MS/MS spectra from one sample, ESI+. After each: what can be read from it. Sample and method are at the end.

spec = Spectrum(title="F1", ce=53, precursor=233.0916, charge_state="1+", mz=[79.054,89.039,91.055,95.049,106.065,109.065,116.050,118.065,134.060,144.045,161.071,233.093], height=[12,8,32,4,14,4,17,18,9,14,100,64], label=["C6H7+","C7H5+","C7H7+","C6H7O+","C7H8N+","C7H9O+","C8H6N+","C8H8N+","C8H8NO+","C9H6NO+","C9H9N2O+","C12H13N2O3+ precursor"])
Result: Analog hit: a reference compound | O=C(O)CCn1cnc2ccccc2c1=O | [M+H]+ | delta +14.0157 | +CH2. So [M+H]+ of C12H12N2O3. Likely change: one more CH2 (methylated form or homolog). Treat the relationship as a lead only. It comes off at 1.4 min.

spec = Spectrum(title="F2", ce=53, precursor=152.1065, charge_state="1+", mz=[55.055,58.066,65.039,67.055,79.054,82.065,91.054,94.065,107.086,108.081,109.089,124.112,152.107], height=[10,9,7,13,7,10,8,12,15,21,16,100,42], label=["C4H7+","C3H8N+","C5H5+","C5H7+","C6H7+","C5H8N+","C7H7+","C6H8N+","C8H11+","C7H10N+","","C8H14N+","C9H14NO+ precursor"])
Result: Ion formula C9H14NO+; adduct and structure open. (p = 0.99). It comes off at 1.2 min.

spec = Spectrum(title="F3", ce=53, precursor=219.0945, charge_state="1+", mz=[53.039,56.050,79.054,95.049,103.054,105.045,105.070,130.066,131.073,164.053,219.096], height=[5,100,35,18,29,6,47,13,10,42,48], label=["C4H5+","C3H6N+","C6H7+","","C8H7+","C6H5N2+","C8H9+","C9H8N+","","C9H10NS+","C12H15N2S+ precursor"])
Result: Likely formula C12H14N2S ([M+H]+, ion C12H15N2S+). Class: Benzene and substituted derivatives. (p = 0.96). It comes off at 1.2 min.
Possible structures for C12H14N2S [M+H]+ (probability): C#CCNC(=S)Nc1c(C)cccc1C (in silico): 0.13; not listed: 0.87

spec = Spectrum(title="F4", ce=53, precursor=146.0597, charge_state="1+", mz=[62.929,64.928,91.055,95.049,119.049,123.965,128.050,129.045,146.060], height=[4,6,8,6,5,2,58,10,100], label=["","","C7H7+","","C8H7O+","","C9H6N+","","C9H8NO+ precursor"])
Result: Ion formula C9H8NO+; adduct and structure open. Class: Isoquinolines and derivatives. Possibly formed in the source. (p = 1.00). It comes off at 1.0 min.

spec = Spectrum(title="F5", ce=53, precursor=210.1482, charge_state="1+", mz=[55.055,59.050,65.039,79.054,91.055,94.065,95.073,107.086,108.081,109.089,110.096,115.055,124.112,134.097,137.084,152.107,192.139,210.149], height=[8,100,6,7,7,18,6,6,21,15,15,6,37,11,14,62,7,30], label=["C4H7+","C3H7O+","C5H5+","C6H7+","C7H7+","C6H8N+","","C8H11+","C7H10N+","","C7H12N+","C9H7+","C8H14N+","C9H12N+","C8H11NO+•","C9H14NO+","C12H18NO+","C12H20NO2+ precursor"])
Result: Ion formula C12H20NO2+; adduct and structure open. (p = 0.99). It comes off at 1.1 min.

spec = Spectrum(title="F6", ce=53, precursor=265.0634, charge_state="1+", mz=[55.018,73.029,89.039,91.055,95.050,104.050,106.066,121.011,125.016,134.060,142.074,143.082,148.022,176.017,193.044,224.085,247.055,265.065], height=[100,12,7,5,7,55,7,25,15,8,6,5,38,56,50,4,25,68], label=["C3H3O+","C3H5O2+","C7H5+","C7H7+","C6H7O+","C7H6N+","C7H8N+","C7H5S+","","C8H8NO+","","","C8H6NS+","C9H6NOS+","C9H9N2OS+","","C12H11N2O2S+","C12H13N2O3S+ precursor"])
Result: Likely formula C12H12N2O3S ([M+H]+, ion C12H13N2O3S+). Class: Diazanaphthalenes. (p = 0.93). It comes off at 1.5 min.

spec = Spectrum(title="F7", ce=53, precursor=205.0409, charge_state="1+", mz=[102.047,115.054,125.016,141.070,142.078,149.016,152.062,162.023,165.011,168.057,169.065,170.073,177.047,205.042], height=[9,46,13,100,52,7,32,10,11,13,29,27,18,56], label=["","C9H7+","C7H6Cl+","C11H9+","C11H10+•","C9H6Cl+","C12H8+•","","C9H6ClO+","","C12H9O+","C12H10O+•","C11H10Cl+","C12H10ClO+ precursor"])
Result: Ion formula C12H10ClO+; adduct and structure open. (p = 0.99). It comes off at 1.1 min.
Possible structures (probability): Clc1ccccc1C=Cc1ccco1 as [M+H]+ (in silico): 0.13; 1-(7-chloro-1-benzofuran-2-yl)but-3-en-1-ol, C=CCC(O)c1cc2cccc(Cl)c2o1 as [M+H-H2O]+: 0.09; 2-[(E)-2-(4-chlorophenyl)ethenyl]furan, Clc1ccc(C=Cc2ccco2)cc1 as [M+H]+: 0.08; (7-chloro-1-benzofuran-2-yl)-cyclopropylmethanol, OC(c1cc2cccc(Cl)c2o1)C1CC1 as [M+H-H2O]+: 0.07; not listed: 0.63

spec = Spectrum(title="F8", ce=53, precursor=140.1067, charge_state="1+", mz=[51.910,55.055,58.066,59.967,77.976,83.049,84.045,98.097,122.097,140.107], height=[5,9,15,5,5,6,49,11,41,100], label=["","C4H7+","C3H8N+","","","C5H7O+","C4H6NO+","C6H12N+","C8H12N+","C8H14NO+ precursor"])
Result: Ion formula C8H14NO+; adduct and structure open. (p = 1.00). It comes off at 1.5 min.

spec = Spectrum(title="F9", ce=53, precursor=181.0790, charge_state="1+", mz=[53.039,59.991,77.039,79.054,91.054,95.049,103.055,105.045,105.070,106.065,107.073,122.097,123.081,130.066,131.073,137.042,164.053,181.080], height=[12,30,5,77,11,46,56,13,88,34,75,70,5,18,12,6,100,66], label=["C4H5+","CH2NS+","C6H5+","C6H7+","C7H7+","","C8H7+","C6H5N2+","C8H9+","C7H8N+","C7H9N+•","C8H12N+","","C9H8N+","C9H9N+•","C8H9S+","C9H10NS+","C9H13N2S+ precursor"])
Result: Ion formula C9H13N2S+; adduct and structure open. Class: Benzene and substituted derivatives. Possibly formed in the source. (p = 0.95). It comes off at 1.0 min.

spec = Spectrum(title="F10", ce=53, precursor=202.0857, charge_state="1+", mz=[95.049,115.055,128.050,129.045,142.066,143.073,146.060,156.081,184.076,202.087], height=[5,13,100,6,6,14,39,90,74,32], label=["C6H7O+","C9H7+","C9H6N+","","C10H8N+","C10H9N+•","C9H8NO+","C11H10N+","C12H10NO+","C12H12NO2+ precursor"])
Result: C12H12NO2+ fits the precursor and fragments; [M+H]+ of C12H11NO2. Structure not assigned. It comes off at 1.1 min.

spec = Spectrum(title="F11", ce=53, precursor=222.0673, charge_state="1+", mz=[115.055,125.016,138.011,141.070,142.078,149.016,152.062,162.024,169.065,170.073,177.047,204.058,205.042,222.069], height=[40,19,7,100,61,9,20,10,16,18,32,6,46,14], label=["C9H7+","C7H6Cl+","C7H5ClN+","C11H9+","C11H10+•","C9H6Cl+","C12H8+•","C10H7Cl+•","C9H12ClN+•","","C11H10Cl+","C12H11ClN+","C12H10ClO+","C12H13ClNO+ precursor"])
Result: Ion formula C12H13ClNO+; adduct and structure open. Class: Benzene and substituted derivatives. (p = 1.00). It comes off at 1.1 min.

spec = Spectrum(title="F12", ce=53, precursor=184.0753, charge_state="1+", mz=[67.964,128.050,129.045,146.061,156.081,184.076], height=[8,71,9,28,75,100], label=["","C9H6N+","","C9H8NO+","C11H10N+","C12H10NO+ precursor"])
Result: Ion formula C12H10NO+; adduct and structure open. (p = 1.00). It comes off at 1.3 min.

spec = Spectrum(title="F13", ce=53, precursor=228.0415, charge_state="1+", mz=[55.055,67.055,75.023,99.000,102.047,103.055,119.049,126.011,129.045,130.065,131.073,137.016,138.011,139.006,149.016,164.027,182.037,210.032], height=[17,21,43,17,72,18,26,23,31,22,26,100,21,19,22,31,49,81], label=["C4H7+","C5H7+","","C5H4Cl+","C8H6+•","C8H7+","C8H7O+","C6H5ClN+","","C9H8N+","C9H9N+•","C8H6Cl+","C7H5ClN+","","C9H6Cl+","C9H7ClN+","C9H9ClNO+","C10H9ClNO2+"])
Result: Likely formula C10H10ClNO3 ([M+H]+, ion C10H11ClNO3+). (p = 0.94). It comes off at 1.5 min.
Possible structures for C10H10ClNO3 [M+H]+ (probability): 4-(4-chlorophenyl)-4-hydroxyiminobutanoic acid, O=C(O)CCC(=NO)c1ccc(Cl)cc1: 0.09; 4-(2-amino-5-chlorophenyl)-4-oxobutanoic acid, Nc1ccc(Cl)cc1C(=O)CCC(=O)O: 0.03; not listed: 0.88

spec = Spectrum(title="F14", ce=53, precursor=95.0602, charge_state="1+", mz=[54.034,85.951], height=[100,4], label=["C3H4N+",""])
Result: Ion formula C5H7N2+; adduct and structure open. (p = 0.99). It comes off at 1.2 min.

spec = Spectrum(title="F15", ce=53, precursor=205.0409, charge_state="1+", mz=[91.055,102.047,115.055,125.016,128.050,137.016,141.070,142.078,146.060,149.015,152.063,162.023,165.011,168.057,169.065,170.074,177.047,205.042], height=[11,10,52,9,15,7,100,34,25,6,28,7,11,12,25,26,10,68], label=["C7H7+","","C9H7+","C7H6Cl+","","C8H6Cl+","C11H9+","C11H10+•","","C9H6Cl+","C12H8+•","","C9H6ClO+","","C12H9O+","C12H10O+•","C11H10Cl+","C12H10ClO+ precursor"])
Result: Ion formula C12H10ClO+; adduct and structure open. (p = 0.99). It comes off at 1.5 min.

spec = Spectrum(title="F16", ce=53, precursor=183.1010, charge_state="1+", mz=[53.039,55.055,57.034,65.039,67.055,68.997,69.034,71.049,79.054,81.070,87.008,91.054,95.049,109.101,137.096,139.039,153.055,183.102], height=[4,11,3,7,29,24,4,3,10,7,12,16,6,8,5,3,4,100], label=["C4H5+","C4H7+","C3H5O+","C5H5+","C5H7+","C3HO2+","C4H5O+","C4H7O+","C6H7+","C6H9+","C3H3O3+","C7H7+","C6H7O+","C8H13+","C9H13O+","C7H7O3+","C8H9O3+","C10H15O3+ precursor"])
Result: Ion formula C10H15O3+; adduct and structure open. Class: Pyrans. (p = 1.00). It comes off at 1.3 min.

spec = Spectrum(title="F17", ce=53, precursor=233.0738, charge_state="1+", mz=[55.018,58.995,79.054,91.054,95.049,102.001,103.055,117.058,118.065,120.081,145.076,147.092,162.038,173.108,179.064,191.119,219.113,233.075], height=[35,14,17,60,19,100,17,20,42,51,67,34,20,15,41,25,34,79], label=["C3H3O+","C2H3S+","C6H7+","C7H7+","C6H7O+","C3H4NOS+","C8H7+","C8H7N+•","C8H8N+","C8H10N+","C9H9N2+","C9H11N2+","C9H8NS+","C11H13N2+","C9H11N2S+","","","C12H13N2OS+ precursor"])
Result: Ion formula C12H13N2OS+; adduct and structure open. Another ion of the same compound would help confirm this. (p = 0.91). It comes off at 1.0 min.

spec = Spectrum(title="F18", ce=53, precursor=220.0882, charge_state="1+", mz=[89.039,91.951,115.020,115.055,125.016,128.062,141.070,145.065,149.016,152.026,153.070,155.061,155.086,156.093,157.089,163.031,196.199,220.089], height=[9,8,6,25,51,63,22,8,32,12,14,10,10,11,10,47,6,100], label=["C7H5+","","","C9H7+","C7H6Cl+","C10H8+•","C11H9+","","C9H6Cl+","C8H7ClN+","","","C12H11+","C12H12+•","C11H11N+•","C10H8Cl+","","C13H15ClN+ precursor"])
Result: Ion formula C13H15ClN+; adduct and structure open. Class: Benzene and substituted derivatives. (p = 0.98). It comes off at 1.3 min.

spec = Spectrum(title="F19", ce=53, precursor=141.0695, charge_state="1+", mz=[58.029,91.054,91.949,100.076,115.055,141.070], height=[7,8,6,42,100,86], label=["","C7H7+","","","C9H7+","C11H9+ precursor"])
Result: Ion formula C11H9+; adduct and structure open. Possibly formed in the source. (p = 0.97). It comes off at 1.4 min.

spec = Spectrum(title="F20", ce=53, precursor=81.0446, charge_state="1+", mz=[53.998,54.034,75.042,81.045], height=[17,100,8,44], label=["","C3H4N+","","C4H5N2+ precursor"])
Result: Likely formula C4H4N2 ([M+H]+, ion C4H5N2+). (p = 0.95). It comes off at 1.2 min.
Possible structures for C4H4N2 [M+H]+ (probability): Pyrimidine, c1cncnc1: 0.30; Pyrazine, c1cnccn1: 0.28; Pyridazine, c1ccnnc1: 0.09; not listed: 0.33

spec = Spectrum(title="F21", ce=53, precursor=240.0779, charge_state="1+", mz=[67.055,79.054,89.039,91.054,95.049,103.055,104.058,105.070,106.074,115.054,116.063,125.016,127.013,128.062,129.070,132.081,194.073,222.068], height=[12,13,17,13,20,13,14,13,14,24,13,100,29,21,10,10,10,16], label=["C5H7+","C6H7+","C7H5+","C7H7+","C6H7O+","C8H7+","","C8H9+","","C9H7+","C9H8+•","C7H6Cl+","","C10H8+•","C10H9+","","C11H13ClN+","C12H13ClNO+"])
Result: Ion formula C12H15ClNO2+; adduct and structure open. Another ion of the same compound would help confirm this. (p = 0.97). It comes off at 1.0 min.

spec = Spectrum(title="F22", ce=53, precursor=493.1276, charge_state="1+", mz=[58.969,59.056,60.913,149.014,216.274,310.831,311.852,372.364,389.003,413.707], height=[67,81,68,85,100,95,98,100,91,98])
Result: Unknown. It comes off at 1.4 min.

spec = Spectrum(title="F23", ce=53, precursor=251.0841, charge_state="1+", mz=[55.018,91.055,95.049,104.017,117.058,118.065,121.065,123.068,138.092,145.076,146.060,147.068,148.076,179.064,180.048,197.075,233.075,251.085], height=[86,50,22,28,12,35,20,14,11,67,25,11,15,13,27,66,15,100], label=["C3H3O+","C7H7+","C6H7O+","C3H6NOS+","C8H7N+•","C8H8N+","C8H9O+","C7H9NO+•","C8H12NO+","C9H9N2+","C9H8NO+","C9H9NO+•","C9H10NO+","C9H11N2S+","C9H10NOS+","C9H13N2OS+","C12H13N2OS+","C12H15N2O2S+ precursor"])
Result: Likely formula C12H14N2O2S ([M+H]+, ion C12H15N2O2S+). (p = 0.94). It comes off at 1.0 min.

spec = Spectrum(title="F24", ce=53, precursor=177.0461, charge_state="1+", mz=[89.039,115.055,125.016,141.070,142.078,149.016,162.023,177.047], height=[4,33,20,100,66,7,12,25], label=["C7H5+","C9H7+","C7H6Cl+","C11H9+","C11H10+•","C9H6Cl+","C10H7Cl+•","C11H10Cl+ precursor"])
Result: Ion formula C11H10Cl+; adduct and structure open. Possibly formed in the source. (p = 0.99). It comes off at 1.1 min.

spec = Spectrum(title="F25", ce=53, precursor=267.1332, charge_state="1+", mz=[56.050,67.055,68.050,79.055,80.050,84.081,91.054,106.065,117.070,118.065,119.074,130.087,132.081,134.097,161.108,162.092,197.129,239.140], height=[8,9,4,6,33,34,6,9,5,7,11,4,5,100,10,19,5,15], label=["C3H6N+","C5H7+","C4H6N+","C6H7+","C5H6N+","C5H10N+","C7H7+","C7H8N+","C9H9+","C8H8N+","C8H9N+•","C6H12NO2+","C9H10N+","C9H12N+","C10H13N2+","C10H12NO+","C10H17N2O2+","C12H19N2O3+"])
Result: Likely formula C13H18N2O4 ([M+H]+, ion C13H19N2O4+). Class: Carboxylic acids and derivatives. (p = 0.90). It comes off at 1.4 min.
Possible structures for C13H18N2O4 [M+H]+ (probability): CC(=O)NC(CCCCn1cccc1C=O)C(=O)O (in silico): 0.22; not listed: 0.78

spec = Spectrum(title="F26", ce=53, precursor=210.1120, charge_state="1+", mz=[67.055,79.054,81.070,91.054,94.065,95.049,106.065,107.073,108.081,120.081,121.089,122.097,124.076,152.071,164.107,166.087,168.102,210.113], height=[8,28,9,10,38,14,20,33,62,14,64,90,13,53,52,58,43,100], label=["C5H7+","C6H7+","C6H9+","C7H7+","C6H8N+","C6H7O+","C7H8N+","C7H9N+•","C7H10N+","C8H10N+","C8H11N+•","C8H12N+","C7H10NO+","C8H10NO2+","C10H14NO+","C9H12NO2+","C9H14NO2+","C11H16NO3+ precursor"])
Result: Likely formula C11H15NO3 ([M+H]+, ion C11H16NO3+). Class: Carboxylic acids and derivatives. (p = 0.76). It comes off at 1.4 min.

spec = Spectrum(title="F27", ce=53, precursor=104.1066, charge_state="1+", mz=[58.066,58.068,60.081,96.922,104.107], height=[16,3,32,3,100], label=["C3H8N+","","C3H10N+","","C5H14NO+ precursor"])
Result: Ion formula C5H14NO+; adduct and structure open. Class: Organonitrogen compounds. (p = 1.00). It comes off at 1.3 min.

spec = Spectrum(title="F28", ce=53, precursor=123.0550, charge_state="1+", mz=[53.039,78.034,80.050,95.069,96.045,123.056], height=[9,6,71,3,26,100], label=["C4H5+","C5H4N+","C5H6N+","","C5H6NO+","C6H7N2O+ precursor"])
Result: Ion formula C6H7N2O+; adduct and structure open. Class: Pyridines and derivatives. (p = 1.00). It comes off at 1.3 min.

spec = Spectrum(title="F29", ce=53, precursor=238.0623, charge_state="1+", mz=[89.039,102.047,115.055,116.062,125.016,127.012,128.063,129.070,138.011,141.071,143.073,149.016,163.031,178.042,179.063,220.090,238.064], height=[12,4,29,27,100,5,11,6,22,6,27,10,6,58,5,5,24], label=["C7H5+","","C9H7+","C9H8+•","C7H6Cl+","","C10H8+•","C10H9+","C7H5ClN+","C11H9+","C10H9N+•","C9H6Cl+","C10H8Cl+","C10H9ClN+","C11H12Cl+","","C12H13ClNO2+ precursor"])
Result: Likely formula C12H12ClNO2 ([M+H]+, ion C12H13ClNO2+). (p = 0.74). It comes off at 1.4 min.
Possible structures for C12H12ClNO2 [M+H]+ (probability): O=NC1(c2ccccc2Cl)CCCCC1=O (in silico): 0.17; not listed: 0.83

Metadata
Sample origin: Rattus norvegicus
Mass spectrometer: Thermo Q Exactive Orbitrap
Health: control (group housed)
Treatment: vehicle (saline)
Material: serum
Time: 3 weeks treatment
Sample: group: Control
Dataset: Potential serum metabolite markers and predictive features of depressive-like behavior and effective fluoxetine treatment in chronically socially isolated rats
